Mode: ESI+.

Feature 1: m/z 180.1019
1) 180.1021	100 "C10H14NO2+ (precursor)"
2) 163.0948	6
3) 163.0755	7 "C10H11O2+"
4) 162.0915	63 "C10H12NO+"
5) 153.0554	3
6) 151.0752	4 "C9H11O2+"
7) 139.0755	5 "C8H11O2+"
8) 137.0600	4 "C8H9O2+"
9) 135.0804	13
10) 135.0450	3 "C8H7O2+"
11) 134.0966	12 "C9H12N+"
12) 127.0394	6
13) 123.0442	11 "C7H7O2+"
14) 122.0601	4 "C7H8NO+"
15) 121.0649	11 "C8H9O+"
16) 112.0870	14
17) 111.0807	5 "C7H11O+"
18) 111.0447	3 "C6H7O2+"
19) 109.0650	6 "C7H9O+"
20) 107.0857	6 "C8H11+"
21) 107.0492	4 "C7H7O+"
22) 105.0700	3 "C8H9+"
23) 99.0441	5 "C5H7O2+"
24) 97.0648	4 "C6H9O+"
25) 97.0284	3 "C5H5O2+"
26) 95.0492	12 "C6H7O+"
27) 93.0700	9 "C7H9+"
28) 91.0542	3 "C7H7+"
29) 85.0286	10 "C4H5O2+"
30) 81.0701	3 "C6H9+"
31) 79.0545	6 "C6H7+"
32) 70.0655	21 "C4H8N+"
33) 69.0339	3 "C4H5O+"
34) 67.0547	3 "C5H7+"
35) 56.9653	4
36) 55.0184	3 "C3H3O+"
Call: Ion formula C10H14NO2+; adduct and structure open. Elutes at 0.5 min.

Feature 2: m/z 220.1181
1) 220.1181	29 "C9H18NO5+ (precursor)"
2) 202.1075	34 "C9H16NO4+"
3) 191.0591	9
4) 185.0810	12 "C9H13O4+"
5) 184.0968	24 "C9H14NO3+"
6) 167.0707	7 "C9H11O3+"
7) 151.0280	6
8) 142.0865	7 "C7H12NO2+"
9) 139.0757	6 "C8H11O2+"
10) 133.0175	11
11) 125.0597	6 "C7H9O2+"
12) 124.0758	11 "C7H10NO+"
13) 121.0649	5 "C8H9O+"
14) 116.0343	15 "C4H6NO3+"
15) 113.0596	5 "C6H9O2+"
16) 103.0754	8 "C5H11O2+"
17) 98.0238	7 "C4H4NO2+"
18) 97.0648	5 "C6H9O+"
19) 95.0493	8 "C6H7O+"
20) 90.0551	100 "C3H8NO2+"
21) 85.0649	10 "C5H9O+"
22) 72.0447	8 "C3H6NO+"
23) 69.0702	6 "C5H9+"
24) 56.9653	8
Call: Ion formula C9H18NO5+; adduct and structure open. Elutes at 0.6 min.

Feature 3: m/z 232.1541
1) 232.1544	39 "C11H22NO4+ (precursor)"
2) 215.0886	13
3) 215.0592	9
4) 203.0586	4
5) 197.0808	13
6) 187.0753	14
7) 185.0482	4
8) 179.0709	4
9) 173.0810	25 "C8H13O4+"
10) 155.0702	5 "C8H11O3+"
11) 153.0553	4
12) 151.0754	4 "C9H11O2+"
13) 137.0600	5 "C8H9O2+"
14) 125.0596	5 "C7H9O2+"
15) 109.0649	6 "C7H9O+"
16) 99.0441	5 "C5H7O2+"
17) 95.0492	7 "C6H7O+"
18) 86.0318	4
19) 85.0285	100 "C4H5O2+"
20) 83.0493	5 "C5H7O+"
21) 60.0813	10 "C3H10N+"
Call: CAR 4:0, C11H21NO4, [M+H]+; acylcarnitine by its class-specific fragments. Elutes at 0.7 min.

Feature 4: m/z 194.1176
1) 194.1177	100 "C11H16NO2+ (precursor)"
2) 177.0908	4 "C11H13O2+"
3) 177.0541	2
4) 176.1067	3 "C11H14NO+"
5) 171.9817	3
6) 161.9611	3
7) 160.9538	2
8) 153.0547	3
9) 151.0754	2 "C9H11O2+"
10) 149.0962	9 "C10H13O+"
11) 149.0601	4 "C9H9O2+"
12) 147.0805	2 "C10H11O+"
13) 144.9586	2
14) 137.0600	2 "C8H9O2+"
15) 135.0804	7
16) 135.0442	20 "C8H7O2+"
17) 131.0856	2 "C10H11+"
18) 125.0599	2 "C7H9O2+"
19) 122.0966	4 "C8H12N+"
20) 121.1015	4 "C9H13+"
21) 121.0646	3 "C8H9O+"
22) 111.0441	3 "C6H7O2+"
23) 109.0650	2 "C7H9O+"
24) 107.0856	9 "C8H11+"
25) 107.0493	3 "C7H7O+"
26) 105.0700	2 "C8H9+"
27) 99.0440	2 "C5H7O2+"
28) 97.0650	2 "C6H9O+"
29) 95.0492	4 "C6H7O+"
30) 93.0699	3 "C7H9+"
31) 89.0598	3
32) 87.0442	6 "C4H7O2+"
33) 79.0545	3 "C6H7+"
34) 59.0496	4 "C3H7O+"
35) 58.0656	6 "C3H8N+"
36) 55.9349	3
Call: Ion formula C11H16NO2+; adduct and structure open. Elutes at 0.7 min.

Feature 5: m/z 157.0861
1) 157.0860	11 "C8H13O3+ (precursor)"
2) 139.0754	16 "C8H11O2+"
3) 111.0805	15 "C7H11O+"
4) 98.0681	7
5) 97.0648	100 "C6H9O+"
6) 87.0441	5 "C4H7O2+"
7) 55.0183	5 "C3H3O+"
Call: Ion formula C8H13O3+; adduct and structure open. Elutes at 0.7 min.

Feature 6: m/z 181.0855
1) 181.0856	60 "C10H13O3+ (precursor)"
2) 164.0795	7
3) 164.0697	6
4) 163.0755	86 "C10H11O2+"
5) 162.0547	4
6) 149.0233	6
7) 145.0650	5 "C10H9O+"
8) 139.0755	25 "C8H11O2+"
9) 137.0599	11 "C8H9O2+"
10) 136.0843	8
11) 136.0757	14
12) 135.0805	85
13) 123.0441	41 "C7H7O2+"
14) 121.0649	27 "C8H9O+"
15) 117.0700	13 "C9H9+"
16) 111.0804	6 "C7H11O+"
17) 111.0443	12 "C6H7O2+"
18) 109.0649	13 "C7H9O+"
19) 107.0856	15 "C8H11+"
20) 100.0474	6
21) 99.0441	100 "C5H7O2+"
22) 97.0649	7 "C6H9O+"
23) 95.0492	47 "C6H7O+"
24) 93.0700	23 "C7H9+"
25) 91.0543	6 "C7H7+"
26) 85.0286	4 "C4H5O2+"
27) 83.0492	5 "C5H7O+"
28) 79.0545	5 "C6H7+"
29) 71.0495	18 "C4H7O+"
30) 55.0183	4 "C3H3O+"
Call: Ion formula C10H13O3+; adduct and structure open. Elutes at 0.8 min.

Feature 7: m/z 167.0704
1) 167.0704	100 "C9H11O3+ (precursor)"
2) 152.0468	4 "C8H8O3+•"
3) 149.0962	11
4) 149.0601	7 "C9H9O2+"
5) 142.9675	3
6) 139.0755	10 "C8H11O2+"
7) 131.0857	8
8) 125.0962	14
9) 125.0599	32 "C7H9O2+"
10) 124.0533	3
11) 123.0805	9
12) 123.0442	11 "C7H7O2+"
13) 122.0601	5
14) 121.1012	11
15) 121.0649	10 "C8H9O+"
16) 111.0805	11 "C7H11O+"
17) 109.0649	34 "C7H9O+"
18) 107.0856	23
19) 107.0492	5 "C7H7O+"
20) 105.0699	3 "C8H9+"
21) 102.9703	4
22) 97.1014	4
23) 97.0649	11 "C6H9O+"
24) 95.0856	4 "C7H11+"
25) 95.0492	6 "C6H7O+"
26) 93.0700	11 "C7H9+"
27) 91.0543	5 "C7H7+"
28) 85.0649	15 "C5H9O+"
29) 84.9599	18
30) 81.0701	12 "C6H9+"
31) 79.0545	12 "C6H7+"
32) 69.0702	3 "C5H9+"
33) 69.0339	4 "C4H5O+"
34) 67.0547	3 "C5H7+"
35) 56.9653	3
36) 55.0184	7 "C3H3O+"
Call: Ion formula C9H11O3+; adduct and structure open. Elutes at 0.8 min.

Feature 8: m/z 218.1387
1) 218.1393	5 "C10H20NO4+ (precursor)"
2) 207.0541	4
3) 189.0437	10
4) 173.1369	10
5) 172.1334	100 "C9H18NO2+"
6) 144.1021	8 "C7H14NO2+"
7) 111.0805	7 "C7H11O+"
8) 104.0707	15 "C4H10NO2+"
9) 99.0439	4 "C5H7O2+"
10) 98.0965	13 "C6H12N+"
11) 97.0649	5 "C6H9O+"
12) 95.0492	6 "C6H7O+"
13) 93.0702	4 "C7H9+"
14) 87.0441	7 "C4H7O2+"
15) 71.0494	4 "C4H7O+"
16) 69.0703	10 "C5H9+"
Call: Ion formula C10H20NO4+; adduct and structure open. Likely class: Carboxylic acids and derivatives. Elutes at 0.8 min.

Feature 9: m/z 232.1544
1) 215.0917	47
2) 198.0841	7
3) 197.1167	5 "C11H17O3+"
4) 197.0809	57
5) 195.1021	8
6) 185.0813	8
7) 179.0703	26
8) 169.0863	8 "C9H13O3+"
9) 167.0704	15
10) 155.0704	43 "C8H11O3+"
11) 153.0913	7 "C9H13O2+"
12) 151.0752	17 "C9H11O2+"
13) 141.0907	5 "C8H13O2+"
14) 139.0760	5 "C8H11O2+"
15) 137.0599	43 "C8H9O2+"
16) 135.0809	6
17) 127.0754	8 "C7H11O2+"
18) 127.0390	5 "C6H7O3+"
19) 125.0598	14 "C7H9O2+"
20) 123.0808	7
21) 111.0806	7 "C7H11O+"
22) 111.0442	9 "C6H7O2+"
23) 109.0649	20 "C7H9O+"
24) 100.0474	6
25) 99.0441	100 "C5H7O2+"
26) 97.0648	15 "C6H9O+"
27) 95.0855	6 "C7H11+"
28) 95.0492	16 "C6H7O+"
29) 93.0700	9 "C7H9+"
30) 87.0441	8 "C4H7O2+"
31) 86.0602	17
32) 85.0286	5 "C4H5O2+"
33) 83.0493	11 "C5H7O+"
34) 81.0701	8 "C6H9+"
35) 79.0544	6 "C6H7+"
36) 71.0495	12 "C4H7O+"
Call: C11H22NO4+; most likely C11H18O4 as [M+NH4]+. No structure assigned. Elutes at 0.8 min.

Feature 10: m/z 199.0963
1) 199.0959	17 "C10H15O4+ (precursor)"
2) 182.0797	5
3) 181.0860	13 "C10H13O3+"
4) 181.0501	4
5) 164.0707	78
6) 163.0755	10 "C10H11O2+"
7) 153.0912	33 "C9H13O2+"
8) 153.0311	18
9) 149.0234	4
10) 144.0258	11
11) 141.0549	10 "C7H9O3+"
12) 139.0755	13 "C8H11O2+"
13) 136.0758	36
14) 135.0806	13
15) 127.0755	6 "C7H11O2+"
16) 125.0600	4 "C7H9O2+"
17) 123.0443	7 "C7H7O2+"
18) 121.0649	8 "C8H9O+"
19) 116.0707	9
20) 113.0597	4 "C6H9O2+"
21) 111.0805	13 "C7H11O+"
22) 109.0649	26 "C7H9O+"
23) 107.0857	6 "C8H11+"
24) 99.0805	14 "C6H11O+"
25) 99.0441	10 "C5H7O2+"
26) 97.0649	7 "C6H9O+"
27) 97.0285	19 "C5H5O2+"
28) 96.0526	7
29) 95.0492	100 "C6H7O+"
30) 93.0700	17 "C7H9+"
31) 87.0442	5 "C4H7O2+"
32) 86.0602	30
33) 81.0701	4 "C6H9+"
34) 74.0967	4
35) 71.0494	7 "C4H7O+"
36) 69.0702	4 "C5H9+"
Call: C10H15O4+; most likely C10H14O4 as [M+H]+. No structure assigned. Elutes at 0.9 min.

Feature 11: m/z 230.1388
1) 195.1019	87 "C11H15O3+"
2) 193.0862	71
3) 183.1014	79 "C10H15O3+"
4) 177.0909	45 "C11H13O2+"
5) 169.0863	87 "C9H13O3+"
6) 167.1067	75 "C10H15O2+"
7) 167.0709	94 "C9H11O3+"
8) 165.0914	68 "C10H13O2+"
9) 153.0913	99 "C9H13O2+"
10) 153.0549	49 "C8H9O3+"
11) 151.0757	100 "C9H11O2+"
12) 149.0965	70 "C10H13O+"
13) 147.0806	50 "C10H11O+"
14) 141.0909	44 "C8H13O2+"
15) 139.0755	44 "C8H11O2+"
16) 139.0395	45
17) 137.0961	36 "C9H13O+"
18) 135.0805	51
19) 133.0644	37 "C9H9O+"
20) 125.0966	36
21) 125.0596	58 "C7H9O2+"
22) 123.0804	73
23) 121.1013	51 "C9H13+"
24) 111.0443	92 "C6H7O2+"
25) 109.0650	69 "C7H9O+"
26) 107.0857	59 "C8H11+"
27) 101.0597	54 "C5H9O2+"
28) 99.0442	76 "C5H7O2+"
29) 97.0650	69 "C6H9O+"
30) 95.0857	50 "C7H11+"
31) 95.0491	69 "C6H7O+"
32) 93.0699	74 "C7H9+"
33) 85.0650	51 "C5H9O+"
34) 83.0492	59 "C5H7O+"
35) 81.0700	46 "C6H9+"
36) 71.0495	41 "C4H7O+"
Call: C11H20NO4+; most likely C11H16O4 as [M+NH4]+. No structure assigned. Elutes at 0.9 min.

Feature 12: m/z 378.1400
1) 200.0636	11
2) 199.0602	100 "C9H11O5+"
3) 181.0496	9 "C9H9O4+"
4) 180.0867	6 "C6H14NO5+"
5) 156.0740	6
6) 155.0704	65 "C8H11O3+"
7) 145.0498	4 "C6H9O4+"
8) 140.0469	48 "C7H8O3+•"
9) 123.0441	13 "C7H7O2+"
10) 95.0492	5 "C6H7O+"
11) 85.0285	11 "C4H5O2+"
Call: [M+NH4]+ of C15H20O10: Glucosyringic acid, COc1cc(C(=O)O)cc(OC)c1OC1OC(CO)C(O)C(O)C1O, or an isomer much like it. Likely class: Tannins. Elutes at 0.9 min.
Ranked candidates for C15H20O10 [M+NH4]+: Glucosyringic acid, COc1cc(C(=O)O)cc(OC)c1OC1OC(CO)C(O)C(O)C1O: 0.40 | Benzoic acid + 1O, 2MeO, O-Hex, COc1cc(C(=O)OC2OC(CO)C(O)C(O)C2O)cc(OC)c1O: 0.12 | none of these: 0.48

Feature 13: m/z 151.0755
1) 151.0756	40 "C9H11O2+ (precursor)"
2) 133.0649	29 "C9H9O+"
3) 124.0839	10
4) 124.0393	4
5) 123.0805	100
6) 122.0193	4
7) 118.0464	12
8) 109.0649	27 "C7H9O+"
9) 109.0411	5
10) 107.0856	15 "C8H11+"
11) 106.0731	7
12) 106.0369	9
13) 105.0699	72 "C8H9+"
14) 96.0889	6
15) 95.0856	92 "C7H11+"
16) 95.0492	12 "C6H7O+"
17) 93.0699	12 "C7H9+"
18) 91.0543	11 "C7H7+"
19) 81.0701	22 "C6H9+"
20) 81.0337	19 "C5H5O+"
21) 79.0545	14 "C6H7+"
22) 67.0546	27 "C5H7+"
23) 56.9654	7
24) 55.0184	8 "C3H3O+"
Call: Ion formula C9H11O2+; adduct and structure open. Elutes at 1.0 min.

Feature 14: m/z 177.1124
1) 153.9560	4
2) 150.0551	42
3) 149.0960	6
4) 149.0122	4
5) 146.9617	11
6) 143.1066	6
7) 141.0910	17 "C8H13O2+"
8) 136.0749	11
9) 135.9453	5
10) 135.0804	5
11) 131.0852	10
12) 128.9510	13
13) 125.0025	7
14) 123.0805	14
15) 122.0601	6
16) 119.0492	17
17) 118.0464	9
18) 107.0856	9
19) 105.0699	4 "C8H9+"
20) 100.0837	8
21) 99.0805	100 "C6H11O+"
22) 97.0650	19 "C6H9O+"
23) 95.0856	17 "C7H11+"
24) 95.0491	5 "C6H7O+"
25) 93.0697	5 "C7H9+"
26) 91.0543	6 "C7H7+"
27) 82.0732	4
28) 81.0700	50 "C6H9+"
29) 58.0656	9
30) 56.9652	6
Call: C8H17O4+; most likely C8H16O4 as [M+H]+. No structure assigned. Elutes at 1.0 min.

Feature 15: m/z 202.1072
1) 185.0810	29 "C9H13O4+"
2) 183.1017	7
3) 168.0739	13
4) 167.0704	100 "C9H11O3+"
5) 165.0910	6
6) 155.0704	8
7) 149.0598	30 "C9H9O2+"
8) 139.0755	13 "C8H11O2+"
9) 137.0963	4
10) 137.0598	5 "C8H9O2+"
11) 125.0598	20 "C7H9O2+"
12) 123.0806	12
13) 121.0649	9 "C8H9O+"
14) 119.0856	4
15) 113.0597	12 "C6H9O2+"
16) 111.0805	4 "C7H11O+"
17) 109.0647	5 "C7H9O+"
18) 99.0441	12
19) 97.0649	7 "C6H9O+"
20) 95.0856	9 "C7H11+"
21) 95.0492	9 "C6H7O+"
22) 93.0698	6
23) 84.9598	15
24) 83.0493	6 "C5H7O+"
25) 81.0701	6 "C6H9+"
26) 71.0494	5 "C4H7O+"
27) 67.0546	5
28) 56.9653	5
Call: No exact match. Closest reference: 2-((1S)-1-Hydroxypentyl)-4-methoxy-2,3-dihydropyran-6-one, CCCCC(O)C1CC(OC)=CC(=O)O1 ([M+NH4]+ 232.1543), shifted by -30.0470 (-C2H6). Formula C9H12O4, [M+NH4]+. The link is tentative. Elutes at 1.0 min.

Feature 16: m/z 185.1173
1) 169.0860	16 "C9H13O3+"
2) 167.1069	51 "C10H15O2+"
3) 167.0704	40
4) 161.0122	14
5) 151.0755	50 "C9H11O2+"
6) 149.0963	29 "C10H13O+"
7) 149.0598	31
8) 139.1118	12 "C9H15O+"
9) 139.0755	32 "C8H11O2+"
10) 131.0856	21 "C10H11+"
11) 125.0962	33
12) 125.0598	87 "C7H9O2+"
13) 123.0805	48
14) 123.0445	19 "C7H7O2+"
15) 121.1013	28 "C9H13+"
16) 121.0649	34 "C8H9O+"
17) 111.0805	43 "C7H11O+"
18) 111.0443	24 "C6H7O2+"
19) 109.0649	78 "C7H9O+"
20) 107.0856	51 "C8H11+"
21) 105.0699	12 "C8H9+"
22) 100.0474	13
23) 99.0441	20 "C5H7O2+"
24) 97.1012	14 "C7H13+"
25) 97.0649	45 "C6H9O+"
26) 95.0855	32 "C7H11+"
27) 95.0492	20 "C6H7O+"
28) 93.0700	40 "C7H9+"
29) 85.0649	100 "C5H9O+"
30) 81.0700	31 "C6H9+"
31) 79.0545	27 "C6H7+"
32) 71.0494	19 "C4H7O+"
33) 69.0703	19 "C5H9+"
34) 67.0546	11 "C5H7+"
35) 57.0340	12 "C3H5O+"
36) 56.9653	11
Call: C10H17O3+; most likely C10H16O3 as [M+H]+. No structure assigned. Elutes at 1.1 min.
Ranked candidates for C10H16O3 [M+H]+: 3-isopropenyl-6-oxoheptanoic acid, C=C(C)C(CCC(C)=O)CC(=O)O: 0.14 | none of these: 0.86

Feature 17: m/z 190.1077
1) 174.0842	12
2) 173.0811	100 "C8H13O4+"
3) 167.9772	14
4) 155.0705	38 "C8H11O3+"
5) 153.0915	4
6) 149.0966	5
7) 145.1016	7
8) 141.0909	4
9) 139.9822	8
10) 138.0631	7
11) 137.0599	63 "C8H9O2+"
12) 135.0805	5
13) 131.0854	5
14) 128.0786	5
15) 127.0754	66 "C7H11O2+"
16) 116.9661	5
17) 115.0393	5 "C5H7O3+"
18) 113.0599	6 "C6H9O2+"
19) 111.0805	7 "C7H11O+"
20) 111.0441	7 "C6H7O2+"
21) 109.0649	21 "C7H9O+"
22) 107.0856	7
23) 99.0439	10 "C5H7O2+"
24) 97.0649	6 "C6H9O+"
25) 95.0855	5 "C7H11+"
26) 95.0492	6 "C6H7O+"
27) 93.0699	18 "C7H9+"
28) 85.0649	6 "C5H9O+"
29) 83.0856	4 "C6H11+"
30) 81.0701	14 "C6H9+"
31) 71.0495	9 "C4H7O+"
32) 56.9654	5
33) 55.0547	5 "C4H7+"
Call: Ion formula C8H16NO4+; adduct and structure open. Elutes at 1.1 min.

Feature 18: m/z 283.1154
1) 283.1149	100 "C12H20NaO6+ (precursor)"
2) 265.1432	5
3) 265.1053	9 "C12H18NaO5+"
4) 247.1336	2
5) 243.0539	5
6) 239.1489	11
7) 233.0694	7
8) 225.1107	17 "C10H18NaO4+"
9) 223.0947	25 "C10H16NaO4+"
10) 215.0592	19
11) 203.0590	3
12) 197.0487	3
13) 185.0484	5
14) 181.0861	2 "C10H13O3+"
15) 179.0700	2 "C10H11O3+"
16) 169.0493	2 "C8H9O4+"
17) 167.0696	2 "C9H11O3+"
18) 165.0905	2 "C10H13O2+"
19) 163.0753	2 "C10H11O2+"
20) 153.0549	2 "C8H9O3+"
21) 139.0752	7 "C8H11O2+"
22) 133.0860	7 "C6H13O3+"
23) 121.0650	2 "C8H9O+"
24) 121.0287	5 "C7H5O2+"
25) 116.0706	3
26) 113.0599	2 "C6H9O2+"
27) 111.0808	3 "C7H11O+"
28) 109.0649	6 "C7H9O+"
29) 99.0442	7 "C5H7O2+"
30) 97.0648	5 "C6H9O+"
31) 97.0289	2 "C5H5O2+"
32) 95.0492	2 "C6H7O+"
33) 89.0598	10 "C4H9O2+"
34) 83.0495	2 "C5H7O+"
35) 81.0701	2 "C6H9+"
36) 70.0656	2
Call: Ion formula C12H20NaO6+; adduct and structure open. Elutes at 1.1 min.

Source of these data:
Species: Homo sapiens
Mass spectrometer: Q Exactive
Study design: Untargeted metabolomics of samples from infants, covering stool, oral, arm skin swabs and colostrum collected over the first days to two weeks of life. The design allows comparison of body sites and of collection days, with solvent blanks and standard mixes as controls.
Extract: ethanol-water (9:1)
Material: oral cavity swab
Method: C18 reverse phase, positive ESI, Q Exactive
Time: day 7
MassIVE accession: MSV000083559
